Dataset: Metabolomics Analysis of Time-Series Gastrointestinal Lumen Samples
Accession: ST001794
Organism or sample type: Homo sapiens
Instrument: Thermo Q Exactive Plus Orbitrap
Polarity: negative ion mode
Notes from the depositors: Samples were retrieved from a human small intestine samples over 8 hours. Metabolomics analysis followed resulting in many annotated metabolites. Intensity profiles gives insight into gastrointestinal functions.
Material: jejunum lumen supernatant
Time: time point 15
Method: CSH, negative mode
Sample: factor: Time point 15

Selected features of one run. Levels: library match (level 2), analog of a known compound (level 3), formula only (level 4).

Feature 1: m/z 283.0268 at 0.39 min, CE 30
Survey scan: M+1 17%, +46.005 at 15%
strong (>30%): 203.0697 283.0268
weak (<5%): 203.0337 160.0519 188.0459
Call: Ion C12H11O6S-, likely [M-H]- of C12H12O6S; structure open. (p = 1.00).
Peaks: 203.0337 = C11H7O4- (loss of CH4O2S); 203.0697 = C12H11O3- (loss of SO3); 283.0268 = precursor

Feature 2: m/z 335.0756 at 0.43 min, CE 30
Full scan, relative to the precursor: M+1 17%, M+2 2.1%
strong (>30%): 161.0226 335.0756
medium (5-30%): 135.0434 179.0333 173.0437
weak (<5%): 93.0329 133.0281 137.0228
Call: Best ion formula, uncertain: C16H15O8-. (p = 0.87).
Peaks: 135.0434 = C8H7O2-; 161.0226 = C9H5O3-; 173.0437 = C7H9O5-; 179.0333 = C9H7O4-; 335.0756 = precursor

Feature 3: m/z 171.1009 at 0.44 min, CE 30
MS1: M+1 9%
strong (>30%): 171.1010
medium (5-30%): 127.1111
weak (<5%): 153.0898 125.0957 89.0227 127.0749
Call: Composition C9H15O3-; not identified further. (p = 0.91).
Peaks: 125.0957 = C8H13O- (loss of CH2O2); 127.0749 = C7H11O2- (loss of C2H4O); 127.1111 = C8H15O- (loss of CO2); 171.1010 = precursor

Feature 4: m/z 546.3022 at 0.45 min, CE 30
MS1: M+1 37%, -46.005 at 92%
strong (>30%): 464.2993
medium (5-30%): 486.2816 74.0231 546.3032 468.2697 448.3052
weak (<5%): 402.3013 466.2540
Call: Composition C28H43F3NO6-; not identified further. Another ion of the same compound would help confirm this. (p = 0.91).
Peaks: 464.2993 = C26H42NO6- (loss of C2HF3); 468.2697 = C26H37F3NO3- (loss of C2H6O3); 486.2816 = C26H39F3NO4- (loss of C2H4O2); 546.3032 = precursor

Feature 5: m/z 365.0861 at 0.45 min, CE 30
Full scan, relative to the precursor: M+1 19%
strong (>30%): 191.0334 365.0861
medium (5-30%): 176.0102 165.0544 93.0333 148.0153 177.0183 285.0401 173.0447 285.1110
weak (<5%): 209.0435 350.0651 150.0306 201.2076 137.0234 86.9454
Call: Level 3: related to the [M-H-H2O]- ion of 3-O-Feruloylquinic acid, COc1cc(C=CC(=O)OC2CC(O)(C(=O)O)CC(O)C2O)ccc1O, with +O (+15.9949 Da). That gives C17H17O9-. Likely change: an extra oxygen (hydroxylated or oxidized form). The link is tentative.
Peaks: 93.0333 = C6H5O-; 137.0234 = C7H5O3-; 165.0544 = C9H9O3-; 173.0447 = C7H9O5-; 191.0334 = C10H7O4-; 209.0435 = C10H9O5-; 365.0861 = precursor

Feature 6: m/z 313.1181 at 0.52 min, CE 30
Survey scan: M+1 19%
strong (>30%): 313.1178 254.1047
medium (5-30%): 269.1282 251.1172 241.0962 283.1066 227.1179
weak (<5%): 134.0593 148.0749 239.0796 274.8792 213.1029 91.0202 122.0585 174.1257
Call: Formula only (level 4): ion C17H17N2O4-; adduct uncertain.
Peaks: 134.0593 = C8H8NO-; 148.0749 = C9H10NO-; 227.1179 = C14H15N2O- (loss of C3H2O3); 241.0962 = C14H13N2O2- (loss of C3H4O2); 251.1172 = C16H15N2O- (loss of CH2O3); 254.1047 = C15H14N2O2-•; 269.1282 = C16H17N2O2- (loss of CO2); 283.1066 = C16H15N2O3- (loss of CH2O); 313.1178 = precursor

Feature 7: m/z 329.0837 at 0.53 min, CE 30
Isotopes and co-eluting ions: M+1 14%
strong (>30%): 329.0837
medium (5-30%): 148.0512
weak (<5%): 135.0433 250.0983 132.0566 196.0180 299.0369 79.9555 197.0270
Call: [M-H]- of 4,4'-Sulfonylbis[2-(prop-2-en-1-yl)phenol] (C18H18O4S); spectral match. C=CCc1cc(S(=O)(=O)c2ccc(O)c(CC=C)c2)ccc1O.
Peaks: 132.0566 = C9H8O-•; 135.0433 = C8H7O2-; 148.0512 = C9H8O2-•; 196.0180 = C9H8O3S-•; 250.0983 = C17H14O2-•; 299.0369 = C16H11O4S- (loss of C2H6); 329.0837 = precursor

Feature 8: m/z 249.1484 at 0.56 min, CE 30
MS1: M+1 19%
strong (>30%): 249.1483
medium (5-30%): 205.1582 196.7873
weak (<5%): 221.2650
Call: Composition C15H21O3-; not identified further. (p = 0.98).
Peaks: 205.1582 = C14H21O- (loss of CO2); 249.1483 = precursor
Ranked candidates for C15H22O3 [M-H]-: 3,5-Di-Tert-Butyl-4-Hydroxybenzoic Acid, CC(C)(C)c1cc(C(=O)O)cc(C(C)(C)C)c1O: 25%; none of these: 75%

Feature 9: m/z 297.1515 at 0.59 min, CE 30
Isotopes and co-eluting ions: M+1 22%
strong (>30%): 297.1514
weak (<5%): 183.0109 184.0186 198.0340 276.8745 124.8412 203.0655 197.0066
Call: Ion C16H25O3S-, likely [M-H]- of C16H26O3S; structure open. Class: Benzene and substituted derivatives. (p = 0.93).
Peaks: 183.0109 = C8H7O3S-; 184.0186 = C8H8O3S-•; 198.0340 = C9H10O3S-•; 297.1514 = precursor
Ranked candidates for C16H26O3S [M-H]-: 4-decan-2-ylbenzenesulfonic acid, CCCCCCCCC(C)c1ccc(S(=O)(=O)O)cc1: 23%; 4-decan-3-ylbenzenesulfonic acid, CCCCCCCC(CC)c1ccc(S(=O)(=O)O)cc1: 6%; C10-LAS, CCCCCCC(CCC)c1ccc(S(=O)(=O)O)cc1: 4%; 4-decan-5-ylbenzenesulfonic acid, CCCCCC(CCCC)c1ccc(S(=O)(=O)O)cc1: 4%; none of these: 63%

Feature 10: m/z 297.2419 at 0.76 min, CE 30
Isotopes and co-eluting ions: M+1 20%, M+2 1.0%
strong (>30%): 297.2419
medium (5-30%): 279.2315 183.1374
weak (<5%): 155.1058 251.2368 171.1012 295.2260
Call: Composition C18H33O3-; not identified further. Class: Fatty Acyls. (p = 1.00).
Peaks: 155.1058 = C9H15O2-; 171.1012 = C9H15O3-; 183.1374 = C11H19O2-; 251.2368 = C17H31O- (loss of CH2O2); 279.2315 = C18H31O2- (loss of H2O); 297.2419 = precursor

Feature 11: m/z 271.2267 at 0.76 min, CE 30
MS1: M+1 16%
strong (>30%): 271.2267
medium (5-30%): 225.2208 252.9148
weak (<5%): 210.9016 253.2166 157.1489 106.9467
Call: Composition C16H31O3-; not identified further. (p = 0.98).
Peaks: 225.2208 = C15H29O- (loss of CH2O2); 253.2166 = C16H29O2- (loss of H2O); 271.2267 = precursor

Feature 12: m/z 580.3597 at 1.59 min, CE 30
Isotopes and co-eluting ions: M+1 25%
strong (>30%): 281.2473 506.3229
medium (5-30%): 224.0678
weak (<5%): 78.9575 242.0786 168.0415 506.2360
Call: Composition C28H55NO9P-; not identified further. Class: Glycerophospholipids. (p = 1.00).
Peaks: 224.0678 = C7H15NO5P-; 281.2473 = C18H33O2-; 506.3229 = C25H49NO7P- (loss of C3H6O2)

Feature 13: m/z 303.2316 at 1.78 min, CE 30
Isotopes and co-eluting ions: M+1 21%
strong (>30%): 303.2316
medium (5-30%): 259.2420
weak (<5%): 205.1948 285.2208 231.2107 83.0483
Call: Composition C20H31O2-; not identified further. Class: Fatty Acyls. (p = 1.00).
Peaks: 205.1948 = C15H25- (loss of C5H6O2); 231.2107 = C17H27- (loss of C3H4O2); 259.2420 = C19H31- (loss of CO2); 285.2208 = C20H29O- (loss of H2O); 303.2316 = precursor

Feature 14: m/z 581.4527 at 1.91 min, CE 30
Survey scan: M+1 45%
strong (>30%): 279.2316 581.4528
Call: Composition C36H62NaO4-; not identified further. Another ion of the same compound would help confirm this. (p = 0.93).
Peaks: 279.2316 = C18H31O2-; 581.4528 = precursor

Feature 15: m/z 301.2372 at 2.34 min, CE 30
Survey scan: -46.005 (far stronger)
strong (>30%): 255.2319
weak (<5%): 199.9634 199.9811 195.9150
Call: Composition C17H33O4-; not identified further. Class: Fatty Acyls. (p = 1.00).
Peaks: 255.2319 = C16H31O2- (loss of CH2O2)

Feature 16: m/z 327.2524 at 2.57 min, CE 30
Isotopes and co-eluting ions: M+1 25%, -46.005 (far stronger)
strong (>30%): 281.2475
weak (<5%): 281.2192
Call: Composition C19H35O4-; not identified further. (p = 1.00).
Peaks: 281.2475 = C18H33O2- (loss of CH2O2)

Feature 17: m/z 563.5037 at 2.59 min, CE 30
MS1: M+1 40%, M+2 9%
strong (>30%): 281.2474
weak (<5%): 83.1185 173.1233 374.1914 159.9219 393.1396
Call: Composition C36H67O4-; not identified further. (p = 0.92).
Peaks: 281.2474 = C18H33O2-

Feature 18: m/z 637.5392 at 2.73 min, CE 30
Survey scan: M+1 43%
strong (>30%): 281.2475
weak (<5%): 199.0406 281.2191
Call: Composition C39H73O6-; not identified further. (p = 0.97).
Peaks: 281.2475 = C18H33O2-

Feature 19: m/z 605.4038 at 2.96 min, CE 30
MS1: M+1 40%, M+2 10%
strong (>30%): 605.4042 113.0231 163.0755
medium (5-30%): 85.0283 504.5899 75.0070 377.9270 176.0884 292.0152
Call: Ion C35H57O8-, likely [M-H]- of C35H58O8; structure open. (p = 0.93).
Peaks: 85.0283 = C4H5O2-; 113.0231 = C5H5O3-; 163.0755 = C10H11O2-; 605.4042 = precursor
Ranked candidates for C35H58O8 [M-H]-: Cc1c(C)c2c(c(C)c1OC1OC(C(=O)O)C(O)C(O)C1O)CCC(C)(CCCC(C)CCCC(C)CCCC(C)C)O2 (in silico): 18%; none of these: 82%

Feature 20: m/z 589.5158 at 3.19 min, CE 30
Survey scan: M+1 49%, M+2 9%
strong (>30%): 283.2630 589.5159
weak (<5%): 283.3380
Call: Composition C36H70NaO4-; not identified further. Another ion of the same compound would help confirm this. (p = 0.96).
Peaks: 283.2630 = C18H35O2-; 589.5159 = precursor

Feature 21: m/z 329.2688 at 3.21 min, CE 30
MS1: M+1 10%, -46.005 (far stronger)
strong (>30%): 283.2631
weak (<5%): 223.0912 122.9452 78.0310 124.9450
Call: Composition C19H37O4-; not identified further. (p = 1.00).
Peaks: 283.2631 = C18H35O2- (loss of CH2O2)

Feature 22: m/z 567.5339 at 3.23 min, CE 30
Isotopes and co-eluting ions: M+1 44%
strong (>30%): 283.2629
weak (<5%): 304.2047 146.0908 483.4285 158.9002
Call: Composition C36H71O4-; not identified further. (p = 0.98).
Peaks: 283.2629 = C18H35O2-

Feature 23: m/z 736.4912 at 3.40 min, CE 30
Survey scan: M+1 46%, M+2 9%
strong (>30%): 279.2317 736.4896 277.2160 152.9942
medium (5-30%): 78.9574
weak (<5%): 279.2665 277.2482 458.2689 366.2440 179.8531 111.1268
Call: Ion C41H71NO8P-, likely [M-H]- of C41H72NO8P; structure open. (p = 0.98).
Peaks: 152.9942 = C3H6O5P-; 277.2160 = C18H29O2-; 279.2317 = C18H31O2-; 736.4896 = precursor
Ranked candidates for C41H72NO8P [M-H]-: CCC=CCC=CCC=CCCCCCCCC(=O)OCC(O)COP(=O)(O)OCCNC(=O)CCCCCCCC=CCC=CCCCCC: 29%; none of these: 71%

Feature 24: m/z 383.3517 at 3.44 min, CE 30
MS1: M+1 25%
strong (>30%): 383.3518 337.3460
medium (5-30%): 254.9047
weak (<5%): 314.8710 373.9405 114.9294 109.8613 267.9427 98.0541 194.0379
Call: Composition C24H47O3-; not identified further. Class: Fatty Acyls. (p = 1.00).
Peaks: 337.3460 = C23H45O- (loss of CH2O2); 383.3518 = precursor

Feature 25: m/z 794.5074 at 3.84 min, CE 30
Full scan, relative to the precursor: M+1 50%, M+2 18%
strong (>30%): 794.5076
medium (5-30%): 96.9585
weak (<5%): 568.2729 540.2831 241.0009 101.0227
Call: Ion C40H76NO12S-, likely [M-H]- of C40H77NO12S; structure open. Class: Sphingolipids. (p = 0.98).
Peaks: 96.9585 = HO4S-; 241.0009 = C6H9O8S-; 540.2831 = C24H46NO10S-; 568.2729 = C25H46NO11S-; 794.5076 = precursor

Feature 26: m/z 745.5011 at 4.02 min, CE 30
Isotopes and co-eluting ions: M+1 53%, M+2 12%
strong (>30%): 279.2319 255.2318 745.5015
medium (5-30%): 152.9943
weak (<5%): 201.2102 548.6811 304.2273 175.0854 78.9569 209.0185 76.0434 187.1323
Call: PG 16:0_18:2, C40H75O10P, [M-H]-; phosphatidylglycerol (or its isomer BMP) by its class-specific fragments. Double-bond positions are not determined.
Peaks: 152.9943 = C3H6O5P-; 255.2318 = C16H31O2-; 279.2319 = C18H31O2-; 745.5015 = precursor

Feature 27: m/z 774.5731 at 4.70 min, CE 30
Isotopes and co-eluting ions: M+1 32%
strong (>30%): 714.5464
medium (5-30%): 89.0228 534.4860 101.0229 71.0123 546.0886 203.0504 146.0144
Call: Ion C42H80NO11-, likely [M+CH3COO]- of C40H77NO9; structure open. Class: Sphingolipids. (p = 0.97).
Peaks: 101.0229 = C4H5O3-; 534.4860 = C34H64NO3-; 714.5464 = C40H76NO9- (loss of C2H4O2)

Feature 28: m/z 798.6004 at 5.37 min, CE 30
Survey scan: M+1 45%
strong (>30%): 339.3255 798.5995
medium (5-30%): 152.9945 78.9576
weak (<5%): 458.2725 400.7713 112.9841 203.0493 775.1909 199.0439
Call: Ion C45H85NO8P-, likely [M-H]- of C45H86NO8P; structure open. (p = 1.00).
Peaks: 78.9576 = O3P-; 152.9945 = C3H6O5P-; 339.3255 = C22H43O2-; 798.5995 = precursor
Ranked candidates for C45H86NO8P [M-H]-: CCCCCC=CCC=CCCCCCCCC(=O)NCCOP(=O)(O)OCC(O)COC(=O)CCCCCCCCCCCCCCCCCCCCC: 44%; CCCC=CCC=CCCCCCCCC(=O)NCCOP(=O)(O)OCC(O)COC(=O)CCCCCCCCCCCCCCCCCCCCCCC: 6%; CCCCCC=CCC=CCCCCCCCCCCCC(=O)NCCOP(=O)(O)OCC(O)COC(=O)CCCCCCCCCCCCCCCCC: 4%; CCCCC=CCC=CCCCCCCCC(=O)NCCOP(=O)(O)OCC(O)COC(=O)CCCCCCCCCCCCCCCCCCCCCC: 3%; none of these: 43%

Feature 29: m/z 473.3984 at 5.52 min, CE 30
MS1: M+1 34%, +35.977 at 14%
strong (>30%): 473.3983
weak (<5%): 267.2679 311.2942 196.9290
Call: Composition C31H53O3-; not identified further. (p = 0.98).
Peaks: 267.2679 = C18H35O-; 311.2942 = C20H39O2-; 473.3983 = precursor
Ranked candidates for C31H54O3 [M-H]-: octadecyl 3-(4-hydroxyphenyl)-4,4-dimethylpentanoate, CCCCCCCCCCCCCCCCCCOC(=O)CC(c1ccc(O)cc1)C(C)(C)C: 12%; octadecyl 2-[(4-hydroxyphenyl)methyl]-3,3-dimethylbutanoate, CCCCCCCCCCCCCCCCCCOC(=O)C(Cc1ccc(O)cc1)C(C)(C)C: 8%; octadecyl 3-(3-tert-butyl-4-hydroxyphenyl)propanoate, CCCCCCCCCCCCCCCCCCOC(=O)CCc1ccc(O)c(C(C)(C)C)c1: 6%; octadecyl 3-(3-butyl-4-hydroxyphenyl)propanoate, CCCCCCCCCCCCCCCCCCOC(=O)CCc1ccc(O)c(CCCC)c1: 6%; octadecyl 3-(4-hydroxyphenyl)heptanoate, CCCCCCCCCCCCCCCCCCOC(=O)CC(CCCC)c1ccc(O)cc1: 6%; none of these: 62%
